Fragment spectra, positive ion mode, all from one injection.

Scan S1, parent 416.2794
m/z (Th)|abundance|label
95.086|0.10|C7H11+
105.071|0.05|C8H9+
107.086|0.10|C8H11+
119.086|0.05|C9H11+
121.101|0.05|C9H13+
133.101|0.05|C10H13+
134.168|0.05|
157.101|0.06|C12H13+
159.117|0.09|C12H15+
161.096|0.06|C11H13O+
339.232|0.07|
393.653|0.06|
398.270|0.22|C25H36NO3+ loss of H2O
416.279|1.00|precursor
Result: Ion formula C25H38NO4+; adduct and structure open. RT = 3.9 min.
Structure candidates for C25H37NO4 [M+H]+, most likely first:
  Phomacin C, CC1=CC2C=C(C)C(C)C3C(CC(C)C)NC(=O)C23C(=O)C=CC(O)CC(CO)C1 (26%)
  Phomacin D, CC1=CC2C=C(C)C(C)C3C(CC(C)C)NC(=O)C23C(=O)CCC(=O)CC(CO)C1 (12%)
  Cytochrysin B, CC1=CC2C=C(C)C(C)C3C(CC(C)C)NC(=O)C23OC(=O)C=CC(O)CC(C)C1 (8%)
  Hippolide A, CC(C)=CCCC(C)=CCCC(C)=CCCC1=CCC(C2CC(O)=NC2=O)OC1O (4%)
  none of these (50%)

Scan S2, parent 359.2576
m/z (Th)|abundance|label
81.070|0.19|C6H9+
95.086|0.15|C7H11+
107.086|0.18|C8H11+
109.101|0.15|C8H13+
121.101|0.22|C9H13+
133.101|0.21|C10H13+
135.117|0.16|C10H15+
147.116|0.19|C11H15+
159.117|0.47|C12H15+
161.133|0.33|C12H17+ loss of C11H18O3
173.133|0.25|C13H17+ loss of C10H18O3
323.237|0.17|C23H31O+ loss of 2 H2O
341.248|1.00|C23H33O2+ loss of H2O
359.258|0.44|precursor
Result: Level 3: related to the [M+H-H2O]+ ion of ChenoDeoxyCholic acid, CC(CCC(=O)O)C1CCC2C3C(O)CC4CC(O)CCC4(C)C3CCC12C, with -CH4 (-16.0313 Da). 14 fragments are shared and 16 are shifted. Ion formula C23H35O3+. The link is tentative. RT = 4.1 min

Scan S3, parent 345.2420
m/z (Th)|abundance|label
81.070|0.24|C6H9+
105.070|0.37|C8H9+
107.086|0.25|C8H11+
121.101|0.29|C9H13+
133.101|0.37|C10H13+
145.101|0.25|C11H13+
147.117|0.28|C11H15+ loss of C11H18O3
159.117|0.75|C12H15+ loss of C10H18O3
161.133|0.24|C12H17+ loss of C10H16O3
253.195|0.70|
271.205|0.39|
309.220|0.29|
327.232|1.00|C22H31O2+ loss of H2O
345.242|0.71|precursor
Result: Level 3: related to the [M+H]+ ion of pregnenolone, CC(=O)C1CCC2C3CC=C4CC(O)CCC4(C)C3CCC12C, with +CO (+27.9949 Da). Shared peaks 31, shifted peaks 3. Formula C22H32O3, [M+H]+. The formula is firmer than the structure. RT = 4.7 min

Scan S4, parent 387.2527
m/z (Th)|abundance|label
81.071|0.06|
95.086|0.06|C7H11+
121.065|0.04|C8H9O+
133.101|0.05|C10H13+
145.102|0.05|C11H13+
147.117|0.05|C11H15+
173.096|0.12|C12H13O+
175.112|0.13|C12H15O+
181.123|0.04|C11H17O2+
315.196|0.05|C20H27O3+ loss of C4H8O
351.232|0.12|C24H31O2+ loss of 2 H2O
369.243|1.00|C24H33O3+ loss of H2O
370.247|0.13|
387.253|0.26|precursor
Result: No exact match. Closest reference: Cygnocholic acid, CC(CCC(=O)O)C1CC(O)C2C3C(O)CC4CC(O)CCC4(C)C3CCC12C ([M+H-2H2O]+ 373.2737), shifted by +13.9793 (+O -H2). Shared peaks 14, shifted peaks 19. That gives C24H35O4+. Treat the relationship as a lead only. RT = 4.8 min

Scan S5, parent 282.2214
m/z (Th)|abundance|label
57.071|0.14|C4H9+
69.071|0.07|C5H9+
71.086|0.17|C5H11+
81.070|0.14|C6H9+
83.086|0.11|C6H11+ loss of C14H17N
95.086|0.12|C7H11+ loss of C13H17N
97.102|0.12|C7H13+ loss of C13H15N
109.101|0.09|C8H13+ loss of C12H15N
123.117|0.08|C9H15+ loss of C11H13N
134.097|0.14|C9H12N+ loss of C11H16
135.116|0.07|C10H15+ loss of C10H13N
252.127|0.08|
252.827|0.08|
282.221|1.00|precursor
Result: Ion formula C20H28N+; adduct and structure open. RT = 8.1 min

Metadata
Sample origin: Rattus norvegicus
Mass spectrometer: Q Exactive
Extract: methanol-water methanol-water (1:1)
Treatment: prebiotic diet (GOS and polydextrose)
Time: time point 4
Strain: Sprague Dawley
Latitude and longitude as deposited: 42.06 N, 87.67 W
Material: feces
Method: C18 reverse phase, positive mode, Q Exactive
Sleep: ad libitum
Data set: ONR Primary - Stool and Plasma
